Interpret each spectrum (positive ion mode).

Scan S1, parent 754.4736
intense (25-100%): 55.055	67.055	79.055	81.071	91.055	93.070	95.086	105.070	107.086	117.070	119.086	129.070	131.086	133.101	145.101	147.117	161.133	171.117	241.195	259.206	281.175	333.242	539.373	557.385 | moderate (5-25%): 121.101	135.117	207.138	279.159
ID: Formula only (level 4): C40H64O12, [M+NH4]+. Energy setting: 27.5.
Peak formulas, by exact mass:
  55.055: C4H7+
  67.055: C5H7+
  79.055: C6H7+
  81.071: C6H9+
  91.055: C7H7+
  93.070: C7H9+
  95.086: C7H11+
  105.070: C8H9+
  107.086: C8H11+
  117.070: C9H9+
  119.086: C9H11+
  121.101: C9H13+
  129.070: C10H9+
  131.086: C10H11+
  133.101: C10H13+
  135.117: C10H15+
  145.101: C11H13+
  147.117: C11H15+
  161.133: C12H17+
  171.117: C13H15+
  207.138: C13H19O2+
  241.195: C18H25+
  259.206: C18H27O+
  279.159: C16H23O4+
  281.175: C16H25O4+
  557.385: C34H53O6+

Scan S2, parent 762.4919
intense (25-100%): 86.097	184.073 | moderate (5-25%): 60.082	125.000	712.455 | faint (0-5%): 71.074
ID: Not annotated. Energy setting: 27.5.

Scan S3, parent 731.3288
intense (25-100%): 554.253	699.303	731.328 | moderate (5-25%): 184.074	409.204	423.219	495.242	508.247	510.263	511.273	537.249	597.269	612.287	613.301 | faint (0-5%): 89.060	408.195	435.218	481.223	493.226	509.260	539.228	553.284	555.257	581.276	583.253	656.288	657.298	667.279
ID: Not annotated. Energy setting: 27.5.

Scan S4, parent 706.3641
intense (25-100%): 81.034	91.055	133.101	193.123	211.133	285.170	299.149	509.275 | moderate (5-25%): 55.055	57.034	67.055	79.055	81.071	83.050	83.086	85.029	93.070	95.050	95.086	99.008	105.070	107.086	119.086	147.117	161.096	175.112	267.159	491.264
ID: Likely formula C33H52O15 ([M+NH4]+, ion C33H56NO15+). (p = 0.98). Energy setting: 27.5.
Peak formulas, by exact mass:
  55.055: C4H7+
  57.034: C3H5O+
  67.055: C5H7+
  79.055: C6H7+
  81.034: C5H5O+
  81.071: C6H9+
  83.050: C5H7O+
  83.086: C6H11+
  85.029: C4H5O2+
  91.055: C7H7+
  93.070: C7H9+
  95.050: C6H7O+
  95.086: C7H11+
  99.008: C4H3O3+
  105.070: C8H9+
  107.086: C8H11+
  119.086: C9H11+
  133.101: C10H13+
  147.117: C11H15+
  161.096: C11H13O+
  175.112: C12H15O+
  193.123: C12H17O2+
  211.133: C12H19O3+
  267.159: C15H23O4+
  285.170: C15H25O5+
  299.149: C15H23O6+
  509.275: C27H41O9+

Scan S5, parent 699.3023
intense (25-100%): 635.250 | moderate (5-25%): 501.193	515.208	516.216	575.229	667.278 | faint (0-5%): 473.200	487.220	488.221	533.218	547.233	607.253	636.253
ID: Likely formula C38H42N4O9 ([M+H]+, ion C38H43N4O9+). Likely class: Tetrapyrroles and derivatives. (p = 0.93). Energy setting: 27.5.
Candidates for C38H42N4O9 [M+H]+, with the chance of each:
  COC(=O)CCC1=C(CC(=O)OC)c2cc3[nH]c(cc4nc(cc5[nH]c(cc1n2)c(CCC(=O)OC)c5CC(=O)OC)C(C)(C)C4=O)c(C)c3C 9%
  COC(=O)CCC1=C(CC(=O)OC)c2cc3[nH]c(cc4nc(cc5[nH]c(cc1n2)c(CCC(=O)OC)c5CC(=O)OC)C(=O)C4(C)C)c(C)c3C 5%
  CCc1c(C)c2cc3[nH]c(cc4nc(c(C(=O)C(=O)OC)c5nc(cc1[nH]2)C(C)=C5C(=O)OC)C(CCC(=O)OC)C4C)c(C)c3CC(=O)OC (in silico) 5%
  CCc1c(C)c2cc3[nH]c(cc4nc(c(C(C(=O)OC)C(=O)OC)c5nc(cc1[nH]2)C(C)=C5C(=O)OC)C(CCC(=O)OC)C4C)c(C)c3C=O (in silico) 4%
  not listed 77%
Peak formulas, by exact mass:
  501.193: C30H29O7+
  515.208: C31H31O7+
  516.216: C29H30N3O6+
  575.229: C33H35O9+
  635.250: C36H35N4O7+ (loss of C2H8O2)
  667.278: C37H39N4O8+ (loss of CH4O)

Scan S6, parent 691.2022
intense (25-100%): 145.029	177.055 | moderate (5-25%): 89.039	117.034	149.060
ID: The ion is C36H35O14+. (p = 0.97). Energy setting: 27.5.
Peak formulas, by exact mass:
  89.039: C7H5+
  117.034: C8H5O+
  145.029: C9H5O2+
  149.060: C9H9O2+
  177.055: C10H9O3+

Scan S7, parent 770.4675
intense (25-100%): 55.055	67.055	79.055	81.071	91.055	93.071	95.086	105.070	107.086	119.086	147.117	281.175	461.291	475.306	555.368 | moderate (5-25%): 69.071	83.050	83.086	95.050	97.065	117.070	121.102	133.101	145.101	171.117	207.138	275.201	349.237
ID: Best formula C40H64O13 as [M+NH4]+; not identified further. Energy setting: 27.5.
Peak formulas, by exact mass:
  55.055: C4H7+
  67.055: C5H7+
  69.071: C5H9+
  79.055: C6H7+
  81.071: C6H9+
  83.050: C5H7O+
  83.086: C6H11+
  91.055: C7H7+
  93.071: C7H9+
  95.050: C6H7O+
  95.086: C7H11+
  97.065: C6H9O+
  105.070: C8H9+
  107.086: C8H11+
  117.070: C9H9+
  119.086: C9H11+
  121.102: C9H13+
  133.101: C10H13+
  145.101: C11H13+
  147.117: C11H15+
  171.117: C13H15+
  207.138: C13H19O2+
  275.201: C18H27O2+
  281.175: C16H25O4+
  461.291: C27H41O6+
  475.306: C28H43O6+

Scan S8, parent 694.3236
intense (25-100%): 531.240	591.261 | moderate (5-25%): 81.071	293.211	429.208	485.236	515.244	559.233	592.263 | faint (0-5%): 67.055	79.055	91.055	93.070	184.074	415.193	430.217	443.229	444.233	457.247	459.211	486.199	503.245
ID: No annotation. Energy setting: 27.5.

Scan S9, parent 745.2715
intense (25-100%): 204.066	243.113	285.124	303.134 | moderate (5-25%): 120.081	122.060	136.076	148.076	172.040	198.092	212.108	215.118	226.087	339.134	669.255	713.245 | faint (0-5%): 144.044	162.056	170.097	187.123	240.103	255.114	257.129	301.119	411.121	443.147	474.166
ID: Likely formula C38H40N4O12 ([M+H]+, ion C38H41N4O12+). Likely class: Tetrapyrroles and derivatives. (p = 0.93). Energy setting: 27.5.
Candidates, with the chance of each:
  COC(=O)C1C(=O)c2c([nH]c(Cc3[nH]c(C=O)c(C)c3CCOC(=O)CC(=O)O)c2C)C1c1[nH]c(C=C2NC(=O)C(C3CO3)=C2C)c(C)c1CCC(=O)O as [M+H]+ (in silico) 18%
  COC(=O)C1C(=O)c2c([nH]c(Cc3[nH]c(C=O)c(C)c3CCOC(=O)CC(=O)O)c2C)C1c1[nH]c(C=C2NC(=O)C(C(O)CO)=C2C)c(C)c1CCC(=O)O as [M+H-H2O]+ 4%
  not listed 78%
Peak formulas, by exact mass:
  120.081: C8H10N+
  122.060: C7H8NO+
  136.076: C8H10NO+
  144.044: C9H6NO+
  148.076: C9H10NO+
  172.040: C10H6NO2+
  187.123: C12H15N2+
  198.092: C13H12NO+
  204.066: C11H10NO3+
  212.108: C14H14NO+
  215.118: C13H15N2O+
  226.087: C14H12NO2+
  243.113: C14H15N2O2+
  255.114: C15H15N2O2+
  257.129: C15H17N2O2+
  285.124: C16H17N2O3+
  301.119: C16H17N2O4+
  303.134: C16H19N2O4+
  339.134: C19H19N2O4+
  411.121: C21H19N2O7+
  443.147: C22H23N2O8+

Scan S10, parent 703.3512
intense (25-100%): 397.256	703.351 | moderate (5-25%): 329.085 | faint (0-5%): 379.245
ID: No confident match or formula. Energy setting: 27.5.

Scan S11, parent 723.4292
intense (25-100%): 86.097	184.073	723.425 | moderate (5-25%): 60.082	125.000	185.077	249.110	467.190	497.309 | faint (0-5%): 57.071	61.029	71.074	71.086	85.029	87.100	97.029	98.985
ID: No confident match or formula. Energy setting: 27.5.

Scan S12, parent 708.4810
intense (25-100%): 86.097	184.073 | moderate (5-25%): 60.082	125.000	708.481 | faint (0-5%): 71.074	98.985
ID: The ion is C36H71NO10P+. Likely class: Glycerophospholipids. (p = 0.97). Energy setting: 27.5.
Peak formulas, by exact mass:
  60.082: C3H10N+
  86.097: C5H12N+
  125.000: C2H6O4P+
  184.073: C5H15NO4P+
  708.481: C36H71NO10P+ precursor

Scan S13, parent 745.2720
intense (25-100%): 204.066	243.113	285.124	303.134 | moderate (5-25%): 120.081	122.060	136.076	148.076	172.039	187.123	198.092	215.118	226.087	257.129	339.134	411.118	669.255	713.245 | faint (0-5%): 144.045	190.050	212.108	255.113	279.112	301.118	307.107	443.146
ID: Likely formula C38H40N4O12 ([M+H]+, ion C38H41N4O12+). Likely class: Tetrapyrroles and derivatives. (p = 0.93). Energy setting: 27.5.
Candidates, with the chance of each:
  COC(=O)C1C(=O)c2c([nH]c(Cc3[nH]c(C=O)c(C)c3CCOC(=O)CC(=O)O)c2C)C1c1[nH]c(C=C2NC(=O)C(C3CO3)=C2C)c(C)c1CCC(=O)O as [M+H]+ (in silico) 18%
  COC(=O)C1C(=O)c2c([nH]c(Cc3[nH]c(C=O)c(C)c3CCOC(=O)CC(=O)O)c2C)C1c1[nH]c(C=C2NC(=O)C(C(O)CO)=C2C)c(C)c1CCC(=O)O as [M+H-H2O]+ 4%
  not listed 78%
Peak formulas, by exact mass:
  120.081: C8H10N+
  122.060: C7H8NO+
  136.076: C8H10NO+
  144.045: C9H6NO+
  148.076: C9H10NO+
  172.039: C10H6NO2+
  187.123: C12H15N2+
  198.092: C13H12NO+
  204.066: C11H10NO3+
  212.108: C14H14NO+
  215.118: C13H15N2O+
  226.087: C14H12NO2+
  243.113: C14H15N2O2+
  255.113: C15H15N2O2+
  257.129: C15H17N2O2+
  285.124: C16H17N2O3+
  301.118: C16H17N2O4+
  303.134: C16H19N2O4+
  339.134: C19H19N2O4+
  443.146: C22H23N2O8+

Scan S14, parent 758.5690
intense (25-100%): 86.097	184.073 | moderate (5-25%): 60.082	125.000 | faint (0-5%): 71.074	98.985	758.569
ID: Level 3: PC 34:2 | C42H80NO8P | [M+H]+. Only the total of carbons and double bonds is known. Energy setting: 27.5.
Peak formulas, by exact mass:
  60.082: C3H10N+
  86.097: C5H12N+
  125.000: C2H6O4P+
  184.073: C5H15NO4P+
  758.569: C42H81NO8P+ precursor

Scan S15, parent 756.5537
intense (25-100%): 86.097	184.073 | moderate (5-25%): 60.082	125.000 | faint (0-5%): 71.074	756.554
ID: Lipid: PC 34:3 (C42H78NO8P, [M+H]+). Only the total of carbons and double bonds is known. Energy setting: 27.5.
Peak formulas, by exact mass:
  60.082: C3H10N+
  86.097: C5H12N+
  125.000: C2H6O4P+
  184.073: C5H15NO4P+
  756.554: C42H79NO8P+ precursor

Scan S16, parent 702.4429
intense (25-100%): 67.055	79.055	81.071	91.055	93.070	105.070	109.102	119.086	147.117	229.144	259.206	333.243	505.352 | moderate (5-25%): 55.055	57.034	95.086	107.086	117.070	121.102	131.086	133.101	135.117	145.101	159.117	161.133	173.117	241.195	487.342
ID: Likely formula C36H60O12 ([M+NH4]+, ion C36H64NO12+). (p = 0.94). Energy setting: 27.5.
Peak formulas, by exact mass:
  55.055: C4H7+
  57.034: C3H5O+
  67.055: C5H7+
  79.055: C6H7+
  81.071: C6H9+
  91.055: C7H7+
  93.070: C7H9+
  95.086: C7H11+
  105.070: C8H9+
  107.086: C8H11+
  109.102: C8H13+
  117.070: C9H9+
  119.086: C9H11+
  121.102: C9H13+
  131.086: C10H11+
  133.101: C10H13+
  135.117: C10H15+
  145.101: C11H13+
  147.117: C11H15+
  159.117: C12H15+
  161.133: C12H17+
  173.117: C9H17O3+
  229.144: C12H21O4+
  241.195: C18H25+
  259.206: C18H27O+
  333.243: C21H33O3+

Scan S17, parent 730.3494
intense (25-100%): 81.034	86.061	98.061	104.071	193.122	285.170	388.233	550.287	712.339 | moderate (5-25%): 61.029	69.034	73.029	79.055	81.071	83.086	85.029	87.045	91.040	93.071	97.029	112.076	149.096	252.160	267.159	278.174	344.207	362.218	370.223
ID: C42H50F2N3O4S+ fits the precursor and fragments; [M+H]+ of C42H49F2N3O4S. Structure not assigned. Energy setting: 27.5.
Peak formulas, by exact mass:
  61.029: C2H5O2+
  69.034: C4H5O+
  73.029: C3H5O2+
  81.071: C6H9+
  83.086: C6H11+
  85.029: C4H5O2+
  86.061: C4H8NO+
  87.045: C4H7O2+
  91.040: C3H7O3+
  98.061: C5H8NO+
  104.071: C4H10NO2+
  112.076: C6H10NO+
  149.096: C10H13O+
  193.122: C12H17O2+
  362.218: C18H33FNO3S+
  550.287: C35H37FN3O2+
  712.339: C42H48F2N3O3S+ (loss of H2O)

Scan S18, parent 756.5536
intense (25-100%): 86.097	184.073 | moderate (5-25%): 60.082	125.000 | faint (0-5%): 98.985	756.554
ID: Fragments are those of a phosphatidylcholine. Mass fits PC 34:3, C42H78NO8P, as [M+H]+. Energy setting: 27.5.
Peak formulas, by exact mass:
  60.082: C3H10N+
  86.097: C5H12N+
  125.000: C2H6O4P+
  184.073: C5H15NO4P+
  756.554: C42H79NO8P+ precursor

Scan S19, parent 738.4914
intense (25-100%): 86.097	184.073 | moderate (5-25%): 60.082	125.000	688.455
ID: No confident match or formula. Energy setting: 27.5.

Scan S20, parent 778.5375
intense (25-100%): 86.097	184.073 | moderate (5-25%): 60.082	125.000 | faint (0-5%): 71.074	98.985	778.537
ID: Lipid: PC 36:6 (C44H76NO8P, [M+H]+). Energy setting: 27.5.
Peak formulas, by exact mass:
  60.082: C3H10N+
  86.097: C5H12N+
  125.000: C2H6O4P+
  184.073: C5H15NO4P+
  778.537: C44H77NO8P+ precursor

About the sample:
Source given for the study: Canna indica
Instrument: Q Exactive
Data set: Reference metabolome of Canna indica, several tissues, redundant spectra removed
